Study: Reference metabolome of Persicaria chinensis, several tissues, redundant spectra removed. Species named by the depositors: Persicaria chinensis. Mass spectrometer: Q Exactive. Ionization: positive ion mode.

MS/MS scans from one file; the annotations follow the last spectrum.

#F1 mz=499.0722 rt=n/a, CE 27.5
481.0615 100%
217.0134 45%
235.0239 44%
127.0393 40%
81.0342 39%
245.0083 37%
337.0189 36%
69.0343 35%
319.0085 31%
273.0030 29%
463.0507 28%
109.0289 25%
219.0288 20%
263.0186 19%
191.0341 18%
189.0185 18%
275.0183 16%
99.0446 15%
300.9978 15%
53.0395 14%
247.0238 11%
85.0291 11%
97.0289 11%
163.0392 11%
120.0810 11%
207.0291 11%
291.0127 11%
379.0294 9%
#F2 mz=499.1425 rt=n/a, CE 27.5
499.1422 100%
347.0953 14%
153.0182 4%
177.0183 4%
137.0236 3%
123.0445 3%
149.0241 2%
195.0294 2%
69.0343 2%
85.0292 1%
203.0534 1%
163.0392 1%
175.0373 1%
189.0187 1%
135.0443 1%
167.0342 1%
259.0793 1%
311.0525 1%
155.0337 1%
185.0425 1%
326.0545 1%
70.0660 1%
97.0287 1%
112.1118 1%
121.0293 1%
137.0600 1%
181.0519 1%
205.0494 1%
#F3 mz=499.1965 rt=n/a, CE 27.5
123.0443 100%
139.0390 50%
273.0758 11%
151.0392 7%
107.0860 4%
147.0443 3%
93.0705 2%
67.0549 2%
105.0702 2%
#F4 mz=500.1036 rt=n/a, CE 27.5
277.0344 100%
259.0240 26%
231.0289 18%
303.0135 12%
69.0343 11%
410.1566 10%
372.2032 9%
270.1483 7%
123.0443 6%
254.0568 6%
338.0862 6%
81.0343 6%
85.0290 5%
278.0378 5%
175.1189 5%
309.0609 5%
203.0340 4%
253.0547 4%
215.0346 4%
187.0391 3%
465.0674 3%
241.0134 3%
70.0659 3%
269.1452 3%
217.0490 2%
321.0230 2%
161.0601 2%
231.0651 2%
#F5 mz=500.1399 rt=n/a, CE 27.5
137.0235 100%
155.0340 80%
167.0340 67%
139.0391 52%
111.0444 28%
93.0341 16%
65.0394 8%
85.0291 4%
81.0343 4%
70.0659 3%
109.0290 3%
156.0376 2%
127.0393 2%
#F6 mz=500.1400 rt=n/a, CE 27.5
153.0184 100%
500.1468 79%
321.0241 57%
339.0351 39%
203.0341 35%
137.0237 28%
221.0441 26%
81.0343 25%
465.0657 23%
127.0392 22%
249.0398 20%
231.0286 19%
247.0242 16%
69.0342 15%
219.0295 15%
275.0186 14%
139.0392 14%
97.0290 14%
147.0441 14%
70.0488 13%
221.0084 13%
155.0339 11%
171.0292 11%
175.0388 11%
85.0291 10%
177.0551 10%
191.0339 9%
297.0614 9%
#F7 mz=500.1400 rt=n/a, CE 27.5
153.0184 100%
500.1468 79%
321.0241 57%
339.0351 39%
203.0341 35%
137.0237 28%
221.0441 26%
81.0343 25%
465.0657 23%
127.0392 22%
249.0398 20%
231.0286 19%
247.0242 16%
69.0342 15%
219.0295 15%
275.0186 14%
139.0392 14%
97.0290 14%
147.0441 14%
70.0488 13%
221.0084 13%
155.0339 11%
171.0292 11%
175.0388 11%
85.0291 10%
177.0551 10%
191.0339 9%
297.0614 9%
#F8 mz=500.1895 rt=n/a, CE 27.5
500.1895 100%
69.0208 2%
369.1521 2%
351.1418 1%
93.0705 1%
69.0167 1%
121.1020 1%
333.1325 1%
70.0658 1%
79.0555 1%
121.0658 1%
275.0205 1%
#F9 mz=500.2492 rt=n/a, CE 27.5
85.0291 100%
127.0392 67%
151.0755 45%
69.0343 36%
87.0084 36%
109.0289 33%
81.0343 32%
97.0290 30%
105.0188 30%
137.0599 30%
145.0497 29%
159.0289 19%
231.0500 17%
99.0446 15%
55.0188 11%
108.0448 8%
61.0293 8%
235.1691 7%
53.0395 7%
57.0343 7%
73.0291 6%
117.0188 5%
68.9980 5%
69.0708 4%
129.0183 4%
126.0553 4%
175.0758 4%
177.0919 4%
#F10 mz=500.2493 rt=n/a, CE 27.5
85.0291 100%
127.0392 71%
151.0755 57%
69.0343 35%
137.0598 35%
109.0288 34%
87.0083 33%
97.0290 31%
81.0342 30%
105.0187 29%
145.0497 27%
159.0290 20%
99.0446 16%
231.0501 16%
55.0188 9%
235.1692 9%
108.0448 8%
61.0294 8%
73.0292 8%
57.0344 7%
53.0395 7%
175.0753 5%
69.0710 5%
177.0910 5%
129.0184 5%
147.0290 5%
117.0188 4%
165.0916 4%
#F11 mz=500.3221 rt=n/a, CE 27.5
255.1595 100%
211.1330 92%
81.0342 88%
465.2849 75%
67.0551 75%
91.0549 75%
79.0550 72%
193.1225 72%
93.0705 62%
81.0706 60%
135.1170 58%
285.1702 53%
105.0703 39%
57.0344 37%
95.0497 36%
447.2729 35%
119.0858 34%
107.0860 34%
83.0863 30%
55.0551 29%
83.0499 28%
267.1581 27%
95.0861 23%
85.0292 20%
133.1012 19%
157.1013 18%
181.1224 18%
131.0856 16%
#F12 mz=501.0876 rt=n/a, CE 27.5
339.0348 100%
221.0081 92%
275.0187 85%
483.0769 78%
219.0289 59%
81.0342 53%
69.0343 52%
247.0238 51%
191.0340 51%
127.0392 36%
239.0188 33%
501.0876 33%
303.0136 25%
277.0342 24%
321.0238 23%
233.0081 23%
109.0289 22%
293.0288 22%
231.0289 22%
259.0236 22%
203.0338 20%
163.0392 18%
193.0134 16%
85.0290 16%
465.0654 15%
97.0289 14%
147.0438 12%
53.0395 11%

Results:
F1 (499.0722): Level 4: C20H19O15+.
Fragment ions: 53.0395: C4H5+ | 69.0343: C4H5O+ | 81.0342: C5H5O+ | 85.0291: C4H5O2+ | 97.0289: C5H5O2+ | 99.0446: C5H7O2+ | 109.0289: C6H5O2+ | 127.0393: C6H7O3+ | 163.0392: C9H7O3+ | 191.0341: C10H7O4+ | 207.0291: C10H7O5+ | 219.0288: C11H7O5+ | 235.0239: C11H7O6+ | 247.0238: C12H7O6+ | 263.0186: C12H7O7+ | 275.0183: C13H7O7+ | 337.0189: C14H9O10+ | 379.0294: C16H11O11+ | 463.0507: C20H15O13+ loss of 2 H2O | 481.0615: C20H17O14+ loss of H2O
F2 (499.1425): The ion is C20H28NaO13+.
Fragment ions: 69.0343: C4H5O+ | 85.0292: C4H5O2+ | 97.0287: C5H5O2+ | 121.0293: C7H5O2+ | 123.0445: C7H7O2+ | 135.0443: C8H7O2+ | 137.0236: C7H5O3+ | 137.0600: C8H9O2+ | 149.0241: C8H5O3+ | 153.0182: C7H5O4+ | 155.0337: C7H7O4+ | 163.0392: C9H7O3+ | 167.0342: C8H7O4+ | 175.0373: C8H8NaO3+ | 177.0183: C9H5O4+ | 185.0425: C6H10NaO5+ | 195.0294: C9H7O5+ | 203.0534: C6H12NaO6+ | 205.0494: C11H9O4+ | 259.0793: C9H16NaO7+ | 347.0953: C12H20NaO10+ | 499.1422: C20H28NaO13+ precursor
F3 (499.1965): Ion formula probably C27H31O9+.
Fragment ions: 123.0443: C7H7O2+ | 139.0390: C7H7O3+ | 151.0392: C8H7O3+ | 273.0758: C15H13O5+
F4 (500.1036): Ion C20H22NO14+, likely [M+NH4]+ of C20H18O14; structure open. Likely class: Tannins.
Fragment ions: 69.0343: C4H5O+ | 81.0343: C5H5O+ | 85.0290: C4H5O2+ | 123.0443: C7H7O2+ | 231.0289: C12H7O5+ | 259.0240: C13H7O6+ | 277.0344: C13H9O7+ | 309.0609: C14H13O8+
F5 (500.1399): Ion C21H26NO13+, likely [M+NH4]+ of C21H22O13; structure open.
Fragment ions: 65.0394: C5H5+ | 85.0291: C4H5O2+ | 93.0341: C6H5O+ | 111.0444: C6H7O2+ | 137.0235: C7H5O3+ | 139.0391: C7H7O3+ | 155.0340: C7H7O4+ | 167.0340: C8H7O4+
Candidates for C21H22O13 [M+NH4]+, with the chance of each: O=C(O)Cc1c(O)cc(OC2OC(CO)C(O)C(O)C2O)cc1OC(=O)c1ccc(O)c(O)c1 (0.15) | O=C(O)Cc1c(O)cc(O)cc1OC1OC(COC(=O)c2ccc(O)c(O)c2)C(O)C(O)C1O (in silico) (0.04) | not listed (0.81)
F6 (500.1400): Not annotated.
F7 (500.1400): No annotation.
F8 (500.1895): Not annotated.
F9 (500.2492): Ion C24H38NO10+, likely [M+NH4]+ of C24H34O10; structure open. Likely class: Prenol lipids.
Fragment ions: 53.0395: C4H5+ | 55.0188: C3H3O+ | 57.0343: C3H5O+ | 61.0293: C2H5O2+ | 68.9980: C3HO2+ | 69.0343: C4H5O+ | 69.0708: C5H9+ | 73.0291: C3H5O2+ | 81.0343: C5H5O+ | 85.0291: C4H5O2+ | 87.0084: C3H3O3+ | 97.0290: C5H5O2+ | 99.0446: C5H7O2+ | 105.0188: C3H5O4+ | 109.0289: C6H5O2+ | 117.0188: C4H5O4+ | 127.0392: C6H7O3+ | 129.0183: C5H5O4+ | 137.0599: C8H9O2+ | 145.0497: C6H9O4+ | 151.0755: C9H11O2+ | 159.0289: C6H7O5+ | 175.0758: C11H11O2+ | 177.0919: C11H13O2+ | 231.0500: C9H11O7+ | 235.1691: C15H23O2+
F10 (500.2493): Ion C24H38NO10+, likely [M+NH4]+ of C24H34O10; structure open. Likely class: Prenol lipids.
Fragment ions: 53.0395: C4H5+ | 55.0188: C3H3O+ | 57.0344: C3H5O+ | 61.0294: C2H5O2+ | 69.0343: C4H5O+ | 69.0710: C5H9+ | 73.0292: C3H5O2+ | 81.0342: C5H5O+ | 85.0291: C4H5O2+ | 87.0083: C3H3O3+ | 97.0290: C5H5O2+ | 99.0446: C5H7O2+ | 105.0187: C3H5O4+ | 109.0288: C6H5O2+ | 117.0188: C4H5O4+ | 127.0392: C6H7O3+ | 129.0184: C5H5O4+ | 137.0598: C8H9O2+ | 145.0497: C6H9O4+ | 147.0290: C5H7O5+ | 151.0755: C9H11O2+ | 159.0290: C6H7O5+ | 175.0753: C11H11O2+ | 177.0910: C11H13O2+ | 231.0501: C9H11O7+ | 235.1692: C15H23O2+
F11 (500.3221): Ion C26H46NO8+, likely [M+NH4]+ of C26H42O8; structure open.
Fragment ions: 55.0551: C4H7+ | 57.0344: C3H5O+ | 67.0551: C5H7+ | 79.0550: C6H7+ | 81.0342: C5H5O+ | 81.0706: C6H9+ | 83.0499: C5H7O+ | 83.0863: C6H11+ | 85.0292: C4H5O2+ | 91.0549: C7H7+ | 93.0705: C7H9+ | 95.0497: C6H7O+ | 95.0861: C7H11+ | 105.0703: C8H9+ | 107.0860: C8H11+ | 119.0858: C9H11+ | 131.0856: C10H11+ | 133.1012: C10H13+ | 135.1170: C10H15+ | 157.1013: C12H13+ | 181.1224: C11H17O2+ | 193.1225: C12H17O2+ | 211.1330: C12H19O3+ | 255.1595: C14H23O4+ | 285.1702: C15H25O5+ | 465.2849: C26H41O7+ loss of H2O + NH3
F12 (501.0876): The ion is C20H21O15+.
Fragment ions: 53.0395: C4H5+ | 69.0343: C4H5O+ | 81.0342: C5H5O+ | 85.0290: C4H5O2+ | 97.0289: C5H5O2+ | 109.0289: C6H5O2+ | 127.0392: C6H7O3+ | 147.0438: C9H7O2+ | 163.0392: C9H7O3+ | 191.0340: C10H7O4+ | 193.0134: C9H5O5+ | 203.0338: C11H7O4+ | 219.0289: C11H7O5+ | 231.0289: C12H7O5+ | 239.0188: C10H7O7+ | 247.0238: C12H7O6+ | 259.0236: C13H7O6+ | 275.0187: C13H7O7+ | 277.0342: C13H9O7+ | 293.0288: C13H9O8+ | 321.0238: C14H9O9+ | 339.0348: C14H11O10+ | 483.0769: C20H19O14+ loss of H2O | 501.0876: C20H21O15+ precursor
